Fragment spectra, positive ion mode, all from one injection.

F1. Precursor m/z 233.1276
70.066;100 <C4H8N+>
188.107;45 <C12H14NO+ (loss of CH3NO)>
136.076;45 <C8H10NO+ (loss of C5H7NO)>
233.128;25 <C13H17N2O2+ (precursor)>
121.065;17 <C8H9O+>
164.071;10
122.060;8
147.044;7 <C9H7O2+ (loss of C4H10N2)>
186.090;4
119.049;4 <C8H7O+>
205.133;3
224.926;3
91.055;3 <C7H7+>
113.071;3
215.118;3
146.060;2
227.022;2
162.091;2
Assignment: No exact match. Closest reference: tyrosyl-proline, NC(Cc1ccc(O)cc1)C(=O)N1CCCC1C(=O)O ([M+H]+ 279.1339), shifted by -46.0055 (-CH2O2). Ion C13H17N2O2+, neutral C13H16N2O2. The link is tentative. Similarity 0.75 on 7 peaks. Eluted at 94 s.

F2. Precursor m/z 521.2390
261.123;100 <C14H17N2O3+>
70.066;43 <C4H8N+>
136.075;36 <C8H10NO+>
107.049;16 <C7H7O+>
224.928;10
233.128;9 <C13H17N2O2+>
155.081;9 <C7H11N2O2+>
419.979;7
224.905;7
317.753;6
471.242;5
Assignment: Ion formula C28H33N4O6+; adduct and structure open. Likely class: Carboxylic acids and derivatives. Confidence 1.00. Eluted at 93 s.

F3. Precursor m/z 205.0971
120.081;100 <C8H10N+ (loss of C3H3NO2)>
132.081;18 <C9H10N+ (loss of C2H3NO2)>
205.097;14 <C11H13N2O2+ (precursor)>
177.102;12 <C10H13N2O+ (loss of CO)>
131.049;10 <C9H7O+ (loss of C2H6N2O)>
114.043;8
91.055;7 <C7H7+>
148.076;5 <C9H10NO+ (loss of C2H3NO)>
160.076;5 <C10H10NO+ (loss of CH3NO)>
103.055;4 <C8H7+>
82.029;3
Assignment: Ion formula C11H13N2O2+; adduct and structure open. Likely class: Carboxylic acids and derivatives. Confidence 1.00. Eluted at 85 s.

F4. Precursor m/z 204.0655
148.076;100 <C9H10NO+ (loss of C2O2)>
130.065;42 <C9H8N+ (loss of C2H2O3)>
158.060;42 <C10H8NO+ (loss of CH2O2)>
176.071;10 <C10H10NO2+ (loss of CO)>
204.065;10 <C11H10NO3+ (precursor)>
106.065;8 <C7H8N+ (loss of C4H2O3)>
60.045;7
186.056;5 <C11H8NO2+ (loss of H2O)>
55.019;3
67.925;3
Assignment: Likely formula C11H9NO3 ([M+H]+, ion C11H10NO3+). Confidence 0.81. Eluted at 125 s.
Structure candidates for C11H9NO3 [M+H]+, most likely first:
  Indole-3-pyrubate, O=C(O)C(=O)Cc1c[nH]c2ccccc12 (11%)
  other (89%)

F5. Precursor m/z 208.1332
121.065;100 <C8H9O+ (loss of C4H9NO)>
105.070;26 <C8H9+>
138.091;20 <C8H12NO+ (loss of C4H6O)>
190.123;11 <C12H16NO+ (loss of H2O)>
184.969;11
122.097;7 <C8H12N+ (loss of C4H6O2)>
208.133;7 <C12H18NO2+ (precursor)>
174.985;5
71.049;4
87.045;2
Assignment: Ion formula C12H18NO2+; adduct and structure open. Likely class: Phenols. Confidence 1.00. Eluted at 160 s.

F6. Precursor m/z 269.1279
130.065;100 <C9H8N+>
269.129;55 <C16H17N2O2+ (precursor)>
112.076;28 <C6H10NO+>
122.060;19 <C7H8NO+>
94.066;17 <C6H8N+>
140.071;14 <C7H10NO2+>
180.139;11
251.117;7
246.866;6
110.061;6 <C6H8NO+>
108.121;6
114.091;6 <C6H12NO+>
94.919;6
Assignment: Ion formula C16H17N2O2+; adduct and structure open. Confidence 0.99. Eluted at 154 s.

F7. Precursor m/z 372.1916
132.081;100 <C9H10N+>
201.139;76 <C13H17N2+>
128.071;64 <C6H10NO2+>
229.133;25
70.066;22 <C4H8N+>
257.129;19 <C15H17N2O2+>
84.081;15 <C5H10N+>
275.138;13
224.916;5
91.057;5
308.790;4
192.970;3
85.927;3
Assignment: Likely formula C20H25N3O4 ([M+H]+, ion C20H26N3O4+). Confidence 0.94. Eluted at 154 s.

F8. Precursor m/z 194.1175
105.070;100 <C8H9+ (loss of C3H7NO2)>
121.065;95 <C8H9O+ (loss of C3H7NO)>
194.117;57 <C11H16NO2+ (precursor)>
135.044;34 <C8H7O2+ (loss of C3H9N)>
122.097;22 <C8H12N+ (loss of C3H4O2)>
148.112;16 <C10H14N+ (loss of CH2O2)>
170.972;15
138.091;11 <C8H12NO+ (loss of C3H4O)>
58.066;11 <C3H8N+>
141.970;11
134.097;9 <C9H12N+ (loss of C2H4O2)>
148.076;7 <C9H10NO+ (loss of C2H6O)>
82.934;6
131.086;5 <C10H11+ (loss of CH5NO2)>
142.978;5
149.060;4 <C9H9O2+ (loss of C2H7N)>
176.107;4
130.065;4
146.072;3
118.955;3
97.961;3
138.981;3
50.912;3
58.898;3
Assignment: Likely formula C11H15NO2 ([M+H]+, ion C11H16NO2+). Confidence 0.85. Eluted at 164 s.
Structure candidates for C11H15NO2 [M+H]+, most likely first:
  2-hydroxy-N-(2-phenylethyl)propanamide, CC(O)C(=O)NCCc1ccccc1 (14%)
  other (86%)

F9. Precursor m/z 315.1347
283.108;100 <C16H15N2O3+ (loss of CH4O)>
305.116;30
239.081;19 <C14H11N2O2+ (loss of C3H8O2)>
247.086;14 <C16H11N2O+ (loss of CH8O3)>
211.087;13 <C13H11N2O+>
185.071;12 <C11H9N2O+>
224.925;11
56.936;6
302.988;6
66.984;6
Assignment: Likely formula C17H18N2O4 ([M+H]+, ion C17H19N2O4+). Likely class: Harmala alkaloids. Confidence 0.94. Eluted at 155 s.
Structure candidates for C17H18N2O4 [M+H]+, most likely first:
  COC(CC(=O)c1nccc2c1[nH]c1ccccc12)C(O)CO (in silico) (18%)
  other (82%)

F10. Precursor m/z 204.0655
148.076;100 <C9H10NO+ (loss of C2O2)>
130.065;44 <C9H8N+ (loss of C2H2O3)>
158.060;40 <C10H8NO+ (loss of CH2O2)>
176.071;10 <C10H10NO2+ (loss of CO)>
136.062;8
204.066;8 <C11H10NO3+ (precursor)>
120.081;6 <C8H10N+ (loss of C3O3)>
121.065;6 <C8H9O+ (loss of C3HNO2)>
106.065;4 <C7H8N+ (loss of C4H2O3)>
91.054;4
64.886;3
86.082;3
136.896;3
Assignment: Likely formula C11H9NO3 ([M+H]+, ion C11H10NO3+). Confidence 0.80. Eluted at 162 s.

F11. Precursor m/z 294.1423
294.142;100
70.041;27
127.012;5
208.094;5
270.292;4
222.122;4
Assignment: Unassigned. Eluted at 137 s.

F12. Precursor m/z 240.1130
240.113;100 <C14H14N3O+ (precursor)>
181.076;75 <C12H9N2+ (loss of C2H5NO)>
195.092;47 <C13H11N2+ (loss of CH3NO)>
221.207;20
99.055;6 <C4H7N2O+>
120.854;5
201.909;5
73.079;5
Assignment: Likely formula C14H13N3O ([M+H]+, ion C14H14N3O+). Confidence 0.74. Eluted at 128 s.
Structure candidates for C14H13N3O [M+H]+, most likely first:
  CC1Cc2nnc(=O)c3cccc4c3c2C(C1)N4 (11%)
  O=CN1CC2CC(C1)c1cc3nccnc3cc12 (7%)
  N,2-dimethyl-9H-pyrido[2,3-b]indole-3-carboxamide, CNC(=O)c1cc2c(nc1C)[nH]c1ccccc12 (3%)
  other (79%)

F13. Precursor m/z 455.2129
70.066;100 <C4H8N+>
215.139;70 <C10H19N2O3+>
84.045;12 <C4H6NO+>
169.133;7 <C9H17N2O+>
386.015;7
Assignment: Likely formula C20H30N4O8 ([M+H]+, ion C20H31N4O8+). Confidence 0.95. Eluted at 109 s.
Structure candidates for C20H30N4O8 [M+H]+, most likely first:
  CC(C)C(NC(=O)C1CCCN1C(=O)C(CCC(=O)O)NC(=O)C1CCC(=O)N1)C(=O)O (in silico) (20%)
  other (80%)

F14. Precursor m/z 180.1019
105.070;100 <C8H9+ (loss of C2H5NO2)>
121.065;20 <C8H9O+ (loss of C2H5NO)>
174.986;16
180.101;10 <C10H14NO2+ (precursor)>
122.097;3
108.045;3
138.091;3
Assignment: Ion formula C10H14NO2+; adduct and structure open. Confidence 1.00. Eluted at 150 s.

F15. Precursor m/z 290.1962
74.097;100 <C4H12N+>
57.070;10 <C4H9+>
224.925;4
224.904;3
197.082;3
51.950;2
Assignment: Ion formula C14H28NO5+; adduct and structure open. Confidence 0.94. Eluted at 148 s.

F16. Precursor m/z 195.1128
195.113;100 <C10H15N2O2+ (precursor)>
70.066;70 <C4H8N+>
98.060;24 <C5H8NO+ (loss of C5H7NO)>
84.081;2
136.047;2
Assignment: Ion formula C10H15N2O2+; adduct and structure open. Likely class: Carboxylic acids and derivatives. Confidence 1.00. Eluted at 45 s.

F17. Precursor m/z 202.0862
202.086;100 <C12H12NO2+ (precursor)>
160.075;25 <C10H10NO+ (loss of C2H2O)>
143.073;11 <C10H9N+•>
102.098;4
Assignment: Ion formula C12H12NO2+; adduct and structure open. Confidence 0.91. Eluted at 117 s.
Structure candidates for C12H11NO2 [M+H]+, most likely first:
  CC(=O)Nc1cccc2ccc(O)cc12 (12%)
  (3-methylisoquinolin-1-yl) acetate, CC(=O)Oc1nc(C)cc2ccccc12 (4%)
  other (84%)

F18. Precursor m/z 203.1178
121.065;100 <C8H9O+ (loss of C4H6N2)>
83.061;77 <C4H7N2+>
127.050;76
203.117;50 <C12H15N2O+ (precursor)>
121.028;22
130.065;18 <C9H8N+ (loss of C3H7NO)>
155.081;14
158.060;14 <C10H8NO+ (loss of C2H7N)>
132.044;11 <C8H6NO+ (loss of C4H9N)>
93.070;5 <C7H9+>
186.050;5
125.070;5 <C6H9N2O+ (loss of C6H6)>
91.055;4 <C7H7+>
Assignment: Ion formula C12H15N2O+; adduct and structure open. Confidence 0.98. Eluted at 80 s.

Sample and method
Species: Bacillus subtilis
Instrument: Q Exactive HF
Preparation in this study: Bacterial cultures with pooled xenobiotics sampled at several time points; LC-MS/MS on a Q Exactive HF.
Sample metadata: time: time point 8; method: Q Exactive HF
Study: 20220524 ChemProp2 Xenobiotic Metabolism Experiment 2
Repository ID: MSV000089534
